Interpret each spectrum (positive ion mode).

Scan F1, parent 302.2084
189.1235 12 [C8H17N2O3+]
185.1287 22 [C9H17N2O2+]
171.1130 33 [C8H15N2O2+]
157.1338 35 [C8H17N2O+]
143.1180 100 [C7H15N2O+]
132.1021 10 [C6H14NO2+]
129.1023 5 [C6H13N2O+]
118.0863 7 [C5H12NO2+]
86.0966 78 [C5H12N+]
84.0810 5 [C5H10N+]
Assignment: Ion C14H28N3O4+, likely [M+H]+ of C14H27N3O4; structure open. tR 114 s.
Chance of each structure for C14H27N3O4 [M+H]+: Ala-Val-Leu, CC(C)CC(NC(=O)C(NC(=O)C(C)N)C(C)C)C(=O)O 0.09 | Ala-Val-Ile, CCC(C)C(NC(=O)C(NC(=O)C(C)N)C(C)C)C(=O)O 0.06 | not listed 0.85

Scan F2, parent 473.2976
326.2437 7 [C17H32N3O3+]
261.1447 47 [C11H21N2O5+]
247.1291 20 [C10H19N2O5+]
227.1757 15 [C12H23N2O2+]
213.1599 33 [C11H21N2O2+]
199.1805 24 [C11H23N2O+]
185.1649 46 [C10H21N2O+]
148.0605 27 [C5H10NO4+]
129.1025 4 [C6H13N2O+]
86.0966 100 [C5H12N+]
Assignment: Ion C22H41N4O7+, likely [M+H]+ of C22H40N4O7; structure open. tR 131 s.

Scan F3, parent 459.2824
233.1135 36 [C9H17N2O5+]
227.1756 42 [C12H23N2O2+]
213.1597 5 [C11H21N2O2+]
199.1806 69 [C11H23N2O+]
185.1649 8 [C10H21N2O+]
86.0966 100 [C5H12N+]
Assignment: Ion C21H39N4O7+, likely [M+H]+ of C21H38N4O7; structure open. tR 122 s.

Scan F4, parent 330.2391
231.1705 10 [C11H23N2O3+]
213.1599 9 [C11H21N2O2+]
199.1442 42 [C10H19N2O2+]
185.1650 24 [C10H21N2O+]
171.1493 100 [C9H19N2O+]
86.0966 26 [C5H12N+]
Assignment: Ion C16H32N3O4+, likely [M+H]+ of C16H31N3O4; structure open. tR 134 s.
Chance of each structure for C16H31N3O4 [M+H]+: Val-Val-Ile, CCC(C)C(NC(=O)C(NC(=O)C(N)C(C)C)C(C)C)C(=O)O 0.25 | Val-Val-Leu, CC(C)CC(NC(=O)C(NC(=O)C(N)C(C)C)C(C)C)C(=O)O 0.16 | not listed 0.59

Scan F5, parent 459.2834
342.2017 5 [C16H28N3O5+]
250.1263 5
249.1233 5 [C13H17N2O3+]
247.1324 15 [C15H19O3+]
247.1105 8
243.1340 15 [C11H19N2O4+]
233.1132 6 [C9H17N2O5+]
229.1187 33 [C10H17N2O4+]
227.1756 7 [C12H23N2O2+]
217.1555 5 [C10H21N2O3+]
215.1392 9 [C10H19N2O3+]
213.1599 25 [C11H21N2O2+]
201.1239 6 [C9H17N2O3+]
199.1808 9 [C11H23N2O+]
185.1651 48 [C10H21N2O+]
183.1130 20 [C9H15N2O2+]
137.0795 5
136.0759 10 [C8H10NO+]
129.1021 5 [C6H13N2O+]
121.0843 6
120.0809 13 [C8H10N+]
118.0864 8 [C5H12NO2+]
102.0552 5 [C4H8NO2+]
86.0966 100 [C5H12N+]
84.0446 6 [C4H6NO+]
Assignment: Ion C21H39N4O7+, likely [M+H]+ of C21H38N4O7; structure open. tR 136 s.

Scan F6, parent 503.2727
342.2021 8 [C16H28N3O5+]
324.1914 5 [C16H26N3O4+]
296.1967 4 [C15H26N3O3+]
261.1448 90 [C11H21N2O5+]
245.1141 6 [C10H17N2O5+]
243.1341 78 [C11H19N2O4+]
225.1236 10 [C11H17N2O3+]
215.1394 100 [C10H19N2O3+]
197.1288 26 [C10H17N2O2+]
170.1177 6 [C9H16NO2+]
162.0763 93 [C6H12NO4+]
148.0606 14 [C5H10NO4+]
144.0656 29 [C6H10NO3+]
132.1022 6 [C6H14NO2+]
129.1020 6 [C6H13N2O+]
129.0659 14 [C5H9N2O2+]
102.0550 16 [C4H8NO2+]
86.0966 84 [C5H12N+]
84.0446 15 [C4H6NO+]
Assignment: Ion C22H39N4O9+, likely [M+H]+ of C22H38N4O9; structure open. Likely class: Polypeptides. tR 131 s.

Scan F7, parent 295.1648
295.1645 8 [precursor]
182.0813 13 [C9H12NO3+]
166.0865 8
165.0548 7 [C9H9O3+]
136.0759 72 [C8H10NO+]
129.1024 7 [C6H13N2O+]
120.0809 12 [C8H10N+]
119.0493 4 [C8H7O+]
86.0966 100 [C5H12N+]
84.0810 6 [C5H10N+]
84.0446 5
Assignment: [M+H]+ of C15H22N2O4. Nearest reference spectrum Ile-Tyr, CCC(C)C(N)C(=O)NC(Cc1ccc(O)cc1)C(=O)O; the fit is partial, so an isomer is as likely. Class: Organic acids and derivatives > Carboxylic acids and derivatives. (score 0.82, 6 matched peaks). tR 102 s.

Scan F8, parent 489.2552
358.1607 11 [C15H24N3O7+]
261.1447 17 [C11H21N2O5+]
247.1311 12 [C13H17N3O2+•]
245.0769 6 [C9H13N2O6+]
243.1343 31 [C11H19N2O4+]
229.1186 22 [C10H17N2O4+]
217.1376 5
215.1393 29 [C10H19N2O3+]
201.1235 31 [C9H17N2O3+]
197.1288 10 [C10H17N2O2+]
183.1129 10 [C9H15N2O2+]
148.0604 7 [C5H10NO4+]
132.1020 12 [C6H14NO2+]
129.1023 6 [C6H13N2O+]
102.0551 12 [C4H8NO2+]
86.0966 100 [C5H12N+]
84.0446 6 [C4H6NO+]
Assignment: Ion C21H37N4O9+, likely [M+H]+ of C21H36N4O9; structure open. Likely class: Polypeptides. tR 132 s.

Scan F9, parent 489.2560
489.2551 5 [precursor]
342.2020 7 [C16H28N3O5+]
324.1914 5 [C16H26N3O4+]
263.0873 6 [C9H15N2O7+]
261.1448 14 [C11H21N2O5+]
247.1291 45 [C10H19N2O5+]
245.0770 23 [C9H13N2O6+]
243.1341 45 [C11H19N2O4+]
229.1184 10 [C10H17N2O4+]
227.1757 7 [C12H23N2O2+]
227.0663 4 [C9H11N2O5+]
215.1393 43 [C10H19N2O3+]
201.1235 17 [C9H17N2O3+]
199.1806 21 [C11H23N2O+]
197.1283 7 [C10H17N2O2+]
183.1130 9 [C9H15N2O2+]
148.0605 38 [C5H10NO4+]
134.0448 8 [C4H8NO4+]
130.0502 4 [C5H8NO3+]
102.0551 11 [C4H8NO2+]
86.0966 100 [C5H12N+]
84.0445 8 [C4H6NO+]
Assignment: Ion C21H37N4O9+, likely [M+H]+ of C21H36N4O9; structure open. Likely class: Polypeptides. tR 102 s.

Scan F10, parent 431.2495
300.1545 6 [C13H22N3O5+]
261.1447 10 [C11H21N2O5+]
247.1290 9 [C10H19N2O5+]
245.1131 6 [C10H17N2O5+]
243.1340 6 [C11H19N2O4+]
229.1186 23 [C10H17N2O4+]
219.1343 5 [C9H19N2O4+]
213.1598 5 [C11H21N2O2+]
203.1392 6 [C9H19N2O3+]
201.1235 12 [C9H17N2O3+]
185.1650 6 [C10H21N2O+]
185.1287 15 [C9H17N2O2+]
183.1130 14 [C9H15N2O2+]
171.1129 12 [C8H15N2O2+]
170.0603 7 [C11H8NO+]
157.1337 26 [C8H17N2O+]
148.0605 7 [C5H10NO4+]
143.1180 11 [C7H15N2O+]
132.1020 7 [C6H14NO2+]
102.0550 6 [C4H8NO2+]
86.0966 100 [C5H12N+]
84.0446 4 [C4H6NO+]
Assignment: Ion C19H35N4O7+, likely [M+H]+ of C19H34N4O7; structure open. tR 129 s.

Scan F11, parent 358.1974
358.1961 31 [precursor]
340.1901 5
261.1443 8 [C11H21N2O5+]
245.1128 4 [C10H17N2O5+]
243.1342 47 [C11H19N2O4+]
230.1582 7
229.1546 8 [C11H21N2O3+]
227.1028 72 [C10H15N2O4+]
227.0661 5 [C9H11N2O5+]
226.1188 25 [C10H16N3O3+]
225.1239 6 [C11H17N2O3+]
217.1187 4 [C9H17N2O4+]
215.1393 40 [C10H19N2O3+]
209.0923 10 [C10H13N2O3+]
199.1079 87 [C9H15N2O3+]
198.1312 4
197.1288 32 [C10H17N2O2+]
181.0975 12 [C9H13N2O2+]
180.1135 15 [C9H14N3O+]
155.0815 6 [C7H11N2O2+]
132.1021 23 [C6H14NO2+]
130.0500 4 [C5H8NO3+]
129.1023 20 [C6H13N2O+]
129.0662 9 [C5H9N2O2+]
127.0867 5 [C6H11N2O+]
116.0707 100 [C5H10NO2+]
110.0713 5 [C5H8N3+]
102.0551 17 [C4H8NO2+]
86.0966 53 [C5H12N+]
84.0810 24 [C5H10N+]
84.0446 22 [C4H6NO+]
Assignment: Ion C16H28N3O6+, likely [M+H]+ of C16H27N3O6; structure open. tR 111 s.

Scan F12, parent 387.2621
229.1550 20 [C11H21N2O3+]
227.1756 21 [C12H23N2O2+]
213.1598 5 [C11H21N2O2+]
199.1807 45 [C11H23N2O+]
185.1654 8 [C10H21N2O+]
161.0925 10 [C6H13N2O3+]
129.1025 6 [C6H13N2O+]
116.0707 8 [C5H10NO2+]
86.0966 100 [C5H12N+]
Assignment: Ion C18H35N4O5+, likely [M+H]+ of C18H34N4O5; structure open. Likely class: Polypeptides. tR 110 s.

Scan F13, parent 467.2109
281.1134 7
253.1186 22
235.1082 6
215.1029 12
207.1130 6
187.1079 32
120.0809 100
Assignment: Not annotated. tR 121 s.

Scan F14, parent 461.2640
326.1723 4 [C15H24N3O5+]
247.1304 20
245.1864 10 [C12H25N2O3+]
243.1343 12 [C11H19N2O4+]
233.1499 31 [C10H21N2O4+]
231.0976 4 [C9H15N2O5+]
229.1187 23 [C10H17N2O4+]
217.1193 8 [C9H17N2O4+]
216.1428 7
215.1394 41 [C10H19N2O3+]
201.1236 35 [C9H17N2O3+]
187.1442 50 [C9H19N2O2+]
183.1129 9 [C9H15N2O2+]
173.1286 5 [C8H17N2O2+]
162.0767 4 [C6H12NO4+]
146.1178 7 [C7H16NO2+]
142.1230 4 [C8H16NO+]
132.1021 16 [C6H14NO2+]
129.1022 5 [C6H13N2O+]
102.0550 8 [C4H8NO2+]
101.0711 6 [C4H9N2O+]
86.0966 100 [C5H12N+]
84.0445 5 [C4H6NO+]
Assignment: Ion C20H37N4O8+, likely [M+H]+ of C20H36N4O8; structure open. Likely class: Polypeptides. tR 118 s.

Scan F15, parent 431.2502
318.1660 7 [C13H24N3O6+]
300.1557 25 [C13H22N3O5+]
261.1447 8 [C11H21N2O5+]
247.1102 14
243.1342 58 [C11H19N2O4+]
229.1186 37 [C10H17N2O4+]
203.1393 22 [C9H19N2O3+]
201.1235 16 [C9H17N2O3+]
197.1286 25 [C10H17N2O2+]
187.0715 21 [C7H11N2O4+]
183.1128 8 [C9H15N2O2+]
171.1129 39 [C8H15N2O2+]
159.0767 16 [C6H11N2O3+]
157.1338 10 [C8H17N2O+]
143.1180 46 [C7H15N2O+]
141.0660 7 [C6H9N2O2+]
132.1020 38 [C6H14NO2+]
102.0550 14 [C4H8NO2+]
86.0966 100 [C5H12N+]
84.0445 8 [C4H6NO+]
Assignment: Ion C19H35N4O7+, likely [M+H]+ of C19H34N4O7; structure open. tR 134 s.

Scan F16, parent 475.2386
475.2348 7 [precursor]
261.1447 19 [C11H21N2O5+]
247.1295 18 [C10H19N2O5+]
243.1343 11 [C11H19N2O4+]
233.1140 7 [C9H17N2O5+]
231.0975 6 [C9H15N2O5+]
229.1183 18 [C10H17N2O4+]
228.1347 5 [C10H18N3O3+]
215.1394 11 [C10H19N2O3+]
215.1034 17 [C9H15N2O4+]
201.1230 16 [C9H17N2O3+]
199.1806 6 [C11H23N2O+]
197.1286 5 [C10H17N2O2+]
187.1080 30 [C8H15N2O3+]
183.1129 7 [C9H15N2O2+]
148.0606 24 [C5H10NO4+]
129.1021 7 [C6H13N2O+]
102.0549 5 [C4H8NO2+]
87.0998 6
86.0966 100 [C5H12N+]
84.0810 4 [C5H10N+]
84.0446 5 [C4H6NO+]
Assignment: Ion C20H35N4O9+, likely [M+H]+ of C20H34N4O9; structure open. Likely class: Polypeptides. tR 104 s.

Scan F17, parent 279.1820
279.1819 35 [precursor]
272.1731 4
251.1869 48 [C13H23N4O+]
208.1447 94 [C11H18N3O+]
180.1497 100 [C10H18N3+]
166.0981 12 [C8H12N3O+]
163.1233 6 [C10H15N2+]
162.0914 8 [C10H12NO+]
129.1024 15 [C6H13N2O+]
120.0810 6 [C8H10N+]
110.0714 4 [C5H8N3+]
95.0605 27 [C5H7N2+]
86.0966 50 [C5H12N+]
86.0603 11 [C4H8NO+]
84.0810 17 [C5H10N+]
84.0446 6 [C4H6NO+]
Assignment: Ion formula probably C14H23N4O2+. This ion alone may not settle the call. tR 100 s.

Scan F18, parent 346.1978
247.1291 23 [C10H19N2O5+]
229.1187 8 [C10H17N2O4+]
215.1030 45 [C9H15N2O4+]
212.0916 6 [C10H14NO4+]
201.1236 29 [C9H17N2O3+]
187.1079 100 [C8H15N2O3+]
169.0973 24 [C8H13N2O2+]
142.0864 9 [C7H12NO2+]
132.1020 20 [C6H14NO2+]
129.1024 4 [C6H13N2O+]
127.0865 6 [C6H11N2O+]
88.0395 4 [C3H6NO2+]
86.0966 36 [C5H12N+]
Assignment: Ion C15H28N3O6+, likely [M+H]+ of C15H27N3O6; structure open. Likely class: Polypeptides. tR 124 s.
Chance of each structure for C15H27N3O6 [M+H]+: Val-Asp-Ile, CCC(C)C(NC(=O)C(CC(=O)O)NC(=O)C(N)C(C)C)C(=O)O 0.06 | Asp-Val-Ile, CCC(C)C(NC(=O)C(NC(=O)C(N)CC(=O)O)C(C)C)C(=O)O 0.04 | Leu-Asp-Val, CC(C)CC(N)C(=O)NC(CC(=O)O)C(=O)NC(C(=O)O)C(C)C 0.04 | Val-Asp-Leu, CC(C)CC(NC(=O)C(CC(=O)O)NC(=O)C(N)C(C)C)C(=O)O 0.03 | Asp-Val-Leu, CC(C)CC(NC(=O)C(NC(=O)C(N)CC(=O)O)C(C)C)C(=O)O 0.03 | not listed 0.80

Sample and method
Species: Bacillus subtilis
MS platform: Q Exactive
Title: Bacillus-Fungus interaction IV
Tags: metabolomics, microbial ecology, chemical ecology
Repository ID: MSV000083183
